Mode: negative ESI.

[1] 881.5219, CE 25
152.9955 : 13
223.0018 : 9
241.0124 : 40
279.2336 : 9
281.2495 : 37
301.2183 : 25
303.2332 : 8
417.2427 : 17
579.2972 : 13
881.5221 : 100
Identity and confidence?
[M-H]- of PI 18:1_20:5, C47H79O13P (rule-based lipid annotation). tR 7.5 min.
Peaks:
- 152.9955: C3H6O5P-
- 223.0018: C6H8O7P-
- 241.0124: C6H10O8P-
- 279.2336: C18H31O2-
- 281.2495: C18H33O2-
- 301.2183: C20H29O2-
- 303.2332: C20H31O2-
- 417.2427: C21H38O6P-
- 579.2972: C27H48O11P-
- 881.5221: precursor

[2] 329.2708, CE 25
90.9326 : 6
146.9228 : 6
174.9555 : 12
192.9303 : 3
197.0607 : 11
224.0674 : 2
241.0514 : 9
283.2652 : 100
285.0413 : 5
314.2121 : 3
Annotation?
Composition C19H37O4-; not identified further. Likely class: Fatty Acyls. (p = 0.99). tR 6.3 min.
Peaks:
- 283.2652: C18H35O2-

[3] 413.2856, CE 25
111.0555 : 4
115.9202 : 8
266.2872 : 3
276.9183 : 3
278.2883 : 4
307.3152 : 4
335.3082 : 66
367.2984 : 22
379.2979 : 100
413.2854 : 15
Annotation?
C22H41N2O3S-; most likely C22H42N2O3S as [M-H]-. No structure assigned. (p = 0.96). tR 3.9 min.
Peaks:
- 335.3082: C21H39N2O-
- 367.2984: C21H39N2O3-
- 379.2979: C22H39N2O3-
- 413.2854: precursor

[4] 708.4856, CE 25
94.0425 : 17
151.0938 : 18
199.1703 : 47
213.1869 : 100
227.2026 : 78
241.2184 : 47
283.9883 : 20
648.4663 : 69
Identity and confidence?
Lipid: PC 27:0 (C35H70NO8P, [M+HCOO]-). tR 7.2 min.
Peaks:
- 199.1703: C12H23O2-
- 213.1869: C13H25O2-
- 227.2026: C14H27O2-
- 241.2184: C15H29O2-

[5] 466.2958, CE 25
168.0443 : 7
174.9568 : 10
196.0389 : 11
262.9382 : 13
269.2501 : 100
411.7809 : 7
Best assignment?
lysophosphatidylethanolamine; LPE 17:0; C22H46NO7P; [M-H]-. tR 2.4 min.
Peaks:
- 168.0443: C4H11NO4P-
- 196.0389: C5H11NO5P-
- 269.2501: C17H33O2-

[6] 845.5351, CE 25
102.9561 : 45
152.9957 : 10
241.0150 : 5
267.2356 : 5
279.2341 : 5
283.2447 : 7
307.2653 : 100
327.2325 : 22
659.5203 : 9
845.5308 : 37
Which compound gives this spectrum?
Level 3: PG 20:2_22:6 | C48H79O10P | [M-H]-. tR 7.9 min.
Peaks:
- 152.9957: C3H6O5P-
- 279.2341: C18H31O2-
- 283.2447: C21H31-
- 307.2653: C20H35O2-
- 327.2325: C15H36O5P-
- 659.5203: C41H72O4P-
- 845.5308: precursor

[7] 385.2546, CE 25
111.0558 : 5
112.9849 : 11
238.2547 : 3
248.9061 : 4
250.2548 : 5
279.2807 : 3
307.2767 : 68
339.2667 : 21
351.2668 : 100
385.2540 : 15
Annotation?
Composition C20H37N2O3S-; not identified further. (p = 0.97). tR 2.6 min.
Peaks:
- 111.0558: C5H7N2O-
- 250.2548: C17H32N-
- 307.2767: C19H35N2O-
- 339.2667: C19H35N2O3-
- 351.2668: C20H35N2O3-
- 385.2540: precursor

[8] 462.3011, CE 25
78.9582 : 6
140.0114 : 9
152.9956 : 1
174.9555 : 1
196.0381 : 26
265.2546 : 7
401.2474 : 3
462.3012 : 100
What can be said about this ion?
Composition C23H45NO6P-; not identified further. (p = 0.99). tR 2.3 min.
Peaks:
- 140.0114: C2H7NO4P-
- 196.0381: C5H11NO5P-
- 265.2546: C18H33O-
- 401.2474: C21H38O5P-
- 462.3012: precursor

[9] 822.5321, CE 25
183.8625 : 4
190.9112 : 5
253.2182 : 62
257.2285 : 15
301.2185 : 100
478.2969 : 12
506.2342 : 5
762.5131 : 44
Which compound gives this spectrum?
Lipid: PC 16:1_20:5 (C44H76NO8P, [M+HCOO]-). Chain lengths come from the fragments; sn-positions and double-bond positions are open. tR 7.5 min.
Peaks:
- 253.2182: C16H29O2-
- 257.2285: C19H29-
- 301.2185: C20H29O2-
- 506.2342: C26H37NO7P-

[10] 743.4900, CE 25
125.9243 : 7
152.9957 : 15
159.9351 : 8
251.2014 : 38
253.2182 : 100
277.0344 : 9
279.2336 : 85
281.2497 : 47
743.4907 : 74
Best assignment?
Lipid: PG 34:3 (C40H73O10P, [M-H]-). tR 7.6 min.
Peaks:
- 152.9957: C3H6O5P-
- 253.2182: C16H29O2-
- 277.0344: C6H14O10P-
- 279.2336: C18H31O2-
- 281.2497: C18H33O2-
- 743.4907: precursor

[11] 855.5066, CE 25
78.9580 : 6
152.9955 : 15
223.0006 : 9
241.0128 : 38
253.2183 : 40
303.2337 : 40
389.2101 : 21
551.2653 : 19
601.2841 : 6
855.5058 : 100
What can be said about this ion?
Head-group and chain ions give phosphatidylinositol: PI 16:1_20:4, C45H77O13P, [M-H]-. Double-bond positions are not determined. tR 7.0 min.
Peaks:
- 152.9955: C3H6O5P-
- 241.0128: C6H10O8P-
- 253.2183: C16H29O2-
- 303.2337: C20H31O2-
- 389.2101: C19H34O6P-
- 551.2653: C25H44O11P-
- 855.5058: precursor

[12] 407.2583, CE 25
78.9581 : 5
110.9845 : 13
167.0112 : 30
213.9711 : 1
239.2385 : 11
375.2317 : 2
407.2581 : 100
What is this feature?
Composition C20H40O6P-; not identified further. (p = 0.95). tR 2.2 min.
Peaks:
- 167.0112: C4H8O5P-
- 239.2385: C16H31O-
- 375.2317: C19H36O5P-
- 407.2581: precursor

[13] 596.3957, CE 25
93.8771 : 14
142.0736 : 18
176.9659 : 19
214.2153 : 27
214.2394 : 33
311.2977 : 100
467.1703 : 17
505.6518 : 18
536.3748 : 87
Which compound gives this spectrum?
Lipid: LPC 20:0 (C28H58NO7P, [M+HCOO]-). tR 4.1 min.
Peaks:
- 536.3748: C27H55NO7P-

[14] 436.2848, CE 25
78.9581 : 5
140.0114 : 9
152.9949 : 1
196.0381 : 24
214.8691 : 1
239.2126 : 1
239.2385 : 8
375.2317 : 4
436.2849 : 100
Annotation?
Composition C21H43NO6P-; not identified further. (p = 1.00). tR 2.3 min.
Peaks:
- 140.0114: C2H7NO4P-
- 196.0381: C5H11NO5P-
- 239.2385: C16H31O-
- 375.2317: C19H36O5P-
- 436.2849: precursor

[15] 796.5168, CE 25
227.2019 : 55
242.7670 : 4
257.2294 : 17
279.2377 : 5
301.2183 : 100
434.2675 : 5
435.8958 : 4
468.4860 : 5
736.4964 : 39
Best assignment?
PC 14:0_20:5, C42H74NO8P, [M+HCOO]-; phosphatidylcholine by its class-specific fragments. tR 7.4 min.
Peaks:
- 227.2019: C14H27O2-
- 301.2183: C20H29O2-
- 736.4964: C41H71NO8P-

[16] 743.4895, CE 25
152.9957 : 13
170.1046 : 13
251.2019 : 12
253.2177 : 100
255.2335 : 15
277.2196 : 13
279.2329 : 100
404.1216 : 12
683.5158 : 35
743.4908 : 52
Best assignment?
Fragments are those of a phosphatidylglycerol (or its isomer BMP). Mass fits PG 16:1_18:2, C40H73O10P, as [M-H]-. tR 7.2 min.
Peaks:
- 152.9957: C3H6O5P-
- 251.2019: C16H27O2-
- 253.2177: C16H29O2-
- 255.2335: C16H31O2-
- 279.2329: C18H31O2-
- 743.4908: precursor

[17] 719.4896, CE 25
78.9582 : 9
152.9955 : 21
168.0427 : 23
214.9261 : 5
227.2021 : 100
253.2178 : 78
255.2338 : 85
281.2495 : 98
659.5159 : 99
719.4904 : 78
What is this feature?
Level 3: PG 32:1 | C38H73O10P | [M-H]-. tR 7.7 min.
Peaks:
- 152.9955: C3H6O5P-
- 168.0427: C8H8O4-•
- 227.2021: C14H27O2-
- 253.2178: C16H29O2-
- 255.2338: C16H31O2-
- 281.2495: C18H33O2-
- 719.4904: precursor

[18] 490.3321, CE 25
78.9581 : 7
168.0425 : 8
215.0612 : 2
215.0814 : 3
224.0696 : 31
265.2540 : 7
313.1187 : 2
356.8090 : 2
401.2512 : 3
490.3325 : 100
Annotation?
Composition C25H49NO6P-; not identified further. (p = 0.98). tR 2.2 min.
Peaks:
- 224.0696: C7H15NO5P-
- 265.2540: C18H33O-
- 490.3325: precursor

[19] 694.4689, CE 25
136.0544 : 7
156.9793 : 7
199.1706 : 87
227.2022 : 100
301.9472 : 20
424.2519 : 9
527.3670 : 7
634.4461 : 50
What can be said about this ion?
Lipid: PC 12:0_14:0 (C34H68NO8P, [M+HCOO]-). Branching and the place of the chain on the backbone are not determined. tR 6.5 min.
Peaks:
- 199.1706: C12H23O2-
- 227.2022: C14H27O2-
- 634.4461: C33H65NO8P-

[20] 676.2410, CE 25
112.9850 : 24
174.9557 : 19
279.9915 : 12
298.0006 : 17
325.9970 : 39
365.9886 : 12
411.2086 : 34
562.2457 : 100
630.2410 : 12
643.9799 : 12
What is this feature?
Precursor ion composition C29H34F3N9O5P-; no structure assigned. tR 2.1 min.
Peaks:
- 174.9557: C3N2O5P-

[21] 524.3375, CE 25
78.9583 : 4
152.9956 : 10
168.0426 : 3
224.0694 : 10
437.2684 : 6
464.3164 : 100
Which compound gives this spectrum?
Composition C25H51NO8P-; not identified further. (p = 1.00). tR 2.1 min.
Peaks:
- 152.9956: C3H6O5P-
- 224.0694: C7H15NO5P-
- 437.2684: C21H42O7P-
- 464.3164: C23H47NO6P-

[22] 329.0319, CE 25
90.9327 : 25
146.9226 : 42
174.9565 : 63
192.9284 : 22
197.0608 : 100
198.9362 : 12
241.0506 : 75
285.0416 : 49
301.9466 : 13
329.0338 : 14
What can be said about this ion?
C16H9O8-; most likely C16H10O8 as [M-H]-. No structure assigned. (p = 0.94). tR 2.6 min.
Peaks:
- 197.0608: C13H9O2-
- 241.0506: C14H9O4-
- 285.0416: C15H9O6-
- 329.0338: precursor
Chance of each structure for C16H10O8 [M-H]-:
- 4-(3,4-dicarboxyphenyl)phthalic acid, O=C(O)c1ccc(-c2ccc(C(=O)O)c(C(=O)O)c2)cc1C(=O)O 0.35
- 5-(3,5-dicarboxyphenyl)benzene-1,3-dicarboxylic acid, O=C(O)c1cc(C(=O)O)cc(-c2cc(C(=O)O)cc(C(=O)O)c2)c1 0.17
- 4-(2,4-dicarboxyphenyl)benzene-1,3-dicarboxylic acid, O=C(O)c1ccc(-c2ccc(C(=O)O)cc2C(=O)O)c(C(=O)O)c1 0.04
- 3-(3,4-dicarboxyphenyl)phthalic acid, O=C(O)c1ccc(-c2cccc(C(=O)O)c2C(=O)O)cc1C(=O)O 0.03
- 2-(2,5-dicarboxyphenyl)terephthalic acid, O=C(O)c1ccc(C(=O)O)c(-c2cc(C(=O)O)ccc2C(=O)O)c1 0.03
- none of these 0.38

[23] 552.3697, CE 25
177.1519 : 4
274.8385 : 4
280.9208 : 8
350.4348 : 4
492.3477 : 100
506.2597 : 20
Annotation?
Composition C27H55NO8P-; not identified further. (p = 0.98). tR 2.4 min.
Peaks:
- 492.3477: C25H51NO6P-

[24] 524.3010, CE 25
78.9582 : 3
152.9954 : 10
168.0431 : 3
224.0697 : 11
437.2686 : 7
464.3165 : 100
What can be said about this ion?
Composition C24H47NO9P-; not identified further. (p = 1.00). tR 2.1 min.
Peaks:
- 152.9954: C3H6O5P-
- 224.0697: C7H15NO5P-
- 437.2686: C21H42O7P-

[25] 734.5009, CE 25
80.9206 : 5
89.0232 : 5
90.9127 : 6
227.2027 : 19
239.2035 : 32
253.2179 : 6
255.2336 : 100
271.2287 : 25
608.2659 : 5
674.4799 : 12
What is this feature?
phosphatidylcholine; PC 14:0_15:1; C37H72NO8P; [M+HCOO]-. tR 7.7 min.
Peaks:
- 227.2027: C14H27O2-
- 253.2179: C16H29O2-
- 255.2336: C16H31O2-
- 271.2287: C16H31O3-
- 674.4799: C36H69NO8P-

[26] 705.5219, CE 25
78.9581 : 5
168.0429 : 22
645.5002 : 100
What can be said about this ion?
[M+HCOO]- of SM 31:1;O2, C36H73N2O6P. (p = 0.98). tR 7.0 min.
Peaks:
- 168.0429: C4H11NO4P-
- 645.5002: C35H70N2O6P-

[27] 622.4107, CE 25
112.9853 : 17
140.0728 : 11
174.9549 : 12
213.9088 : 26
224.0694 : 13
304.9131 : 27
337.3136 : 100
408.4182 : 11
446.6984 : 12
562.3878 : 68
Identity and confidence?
LPC 22:1, C30H60NO7P, [M+HCOO]-; lysophosphatidylcholine by its class-specific fragments. tR 4.1 min.
Peaks:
- 140.0728: C7H10NO2-
- 224.0694: C7H15NO5P-

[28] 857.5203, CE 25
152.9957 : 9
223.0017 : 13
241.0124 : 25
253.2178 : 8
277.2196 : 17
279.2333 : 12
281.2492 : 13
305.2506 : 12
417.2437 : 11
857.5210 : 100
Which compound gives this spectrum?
Fragments are those of a phosphatidylinositol. Mass fits PI 36:4, C45H79O13P, as [M-H]-. tR 7.6 min.
Peaks:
- 152.9957: C3H6O5P-
- 223.0017: C6H8O7P-
- 241.0124: C6H10O8P-
- 253.2178: C16H29O2-
- 279.2333: C18H31O2-
- 281.2492: C18H33O2-
- 417.2437: C28H33O3-
- 857.5210: precursor

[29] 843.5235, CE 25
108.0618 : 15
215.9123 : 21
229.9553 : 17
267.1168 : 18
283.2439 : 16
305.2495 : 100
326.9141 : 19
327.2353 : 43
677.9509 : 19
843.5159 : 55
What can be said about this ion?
C48H76O10P-; most likely C48H77O10P as [M-H]-. No structure assigned. Likely class: Glycerophospholipids. (p = 0.94). tR 7.2 min.
Peaks:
- 267.1168: C14H20O3P-
- 283.2439: C21H31-
- 305.2495: C20H33O2-
- 843.5159: precursor

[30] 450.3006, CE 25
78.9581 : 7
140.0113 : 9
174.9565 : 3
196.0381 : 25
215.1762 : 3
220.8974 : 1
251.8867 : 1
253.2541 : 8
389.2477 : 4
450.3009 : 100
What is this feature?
Composition C22H45NO6P-; not identified further. (p = 1.00). tR 2.7 min.
Peaks:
- 140.0113: C2H7NO4P-
- 196.0381: C5H11NO5P-
- 253.2541: C17H33O-
- 389.2477: C20H38O5P-
- 450.3009: precursor

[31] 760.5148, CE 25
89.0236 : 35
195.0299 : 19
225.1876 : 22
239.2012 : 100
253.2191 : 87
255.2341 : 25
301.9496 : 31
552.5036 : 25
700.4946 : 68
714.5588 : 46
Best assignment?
Level 3: PC 15:1_16:1 | C39H74NO8P | [M+HCOO]-. tR 7.7 min.
Peaks:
- 195.0299: C9H7O5-
- 225.1876: C14H25O2-
- 255.2341: C16H31O2-
- 700.4946: C38H71NO8P-

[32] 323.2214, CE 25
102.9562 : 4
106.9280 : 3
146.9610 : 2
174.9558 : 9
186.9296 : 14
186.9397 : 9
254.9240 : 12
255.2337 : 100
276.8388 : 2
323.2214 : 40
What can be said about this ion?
Composition C17H32NaO4-; not identified further. Another ion of the same compound would help confirm this. (p = 0.92). tR 4.2 min.
Peaks:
- 255.2337: C16H31O2-
- 323.2214: precursor

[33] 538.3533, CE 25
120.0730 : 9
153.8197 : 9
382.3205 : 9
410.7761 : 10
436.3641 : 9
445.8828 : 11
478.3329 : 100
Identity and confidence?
Composition C26H53NO8P-; not identified further. (p = 0.92). tR 2.5 min.
Peaks:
- 478.3329: C24H49NO6P-

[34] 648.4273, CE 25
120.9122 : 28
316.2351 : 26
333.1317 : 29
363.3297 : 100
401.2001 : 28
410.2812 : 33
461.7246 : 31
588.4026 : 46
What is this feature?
[M+HCOO]- of LPC 24:2, C32H62NO7P (rule-based lipid annotation). tR 4.4 min.

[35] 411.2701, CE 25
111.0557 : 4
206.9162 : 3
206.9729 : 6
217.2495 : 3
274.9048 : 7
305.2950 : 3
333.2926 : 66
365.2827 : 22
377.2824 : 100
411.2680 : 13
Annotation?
C22H39N2O3S-; most likely C22H40N2O3S as [M-H]-. No structure assigned. (p = 0.91). tR 2.8 min.
Peaks:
- 333.2926: C21H37N2O-
- 365.2827: C21H37N2O3-
- 377.2824: C22H37N2O3-
- 411.2680: precursor

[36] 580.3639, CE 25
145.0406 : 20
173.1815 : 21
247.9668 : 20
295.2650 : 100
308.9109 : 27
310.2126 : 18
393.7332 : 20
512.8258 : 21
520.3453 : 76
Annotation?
Level 3: LPC 19:1 | C27H54NO7P | [M+HCOO]-. tR 2.4 min.
Peaks:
- 295.2650: C19H35O2-

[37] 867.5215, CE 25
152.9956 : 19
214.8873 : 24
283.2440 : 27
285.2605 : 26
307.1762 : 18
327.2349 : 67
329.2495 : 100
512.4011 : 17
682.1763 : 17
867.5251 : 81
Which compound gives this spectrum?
phosphatidylglycerol (or its isomer BMP); PG 22:5_22:6; C50H77O10P; [M-H]-. tR 7.1 min.
Peaks:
- 152.9956: C3H6O5P-
- 283.2440: C21H31-
- 285.2605: C21H33-
- 307.1762: C14H27O7-
- 327.2349: C22H31O2-
- 329.2495: C22H33O2-
- 867.5251: precursor

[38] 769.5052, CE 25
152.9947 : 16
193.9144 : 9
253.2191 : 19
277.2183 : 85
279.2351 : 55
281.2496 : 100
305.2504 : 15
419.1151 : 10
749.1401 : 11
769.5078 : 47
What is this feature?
C42H74O10P-; most likely C42H75O10P as [M-H]-. No structure assigned. Likely class: Glycerophospholipids. (p = 0.96). tR 7.3 min.
Peaks:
- 253.2191: C16H29O2-
- 277.2183: C18H29O2-
- 281.2496: C18H33O2-
- 305.2504: C20H33O2-
- 769.5078: precursor

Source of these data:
Species: Homo sapiens
Acquired on: ABI Sciex 6600 TripleTOF
Genotype: circLARP2 knockout
Material: Cultured cells
Strain: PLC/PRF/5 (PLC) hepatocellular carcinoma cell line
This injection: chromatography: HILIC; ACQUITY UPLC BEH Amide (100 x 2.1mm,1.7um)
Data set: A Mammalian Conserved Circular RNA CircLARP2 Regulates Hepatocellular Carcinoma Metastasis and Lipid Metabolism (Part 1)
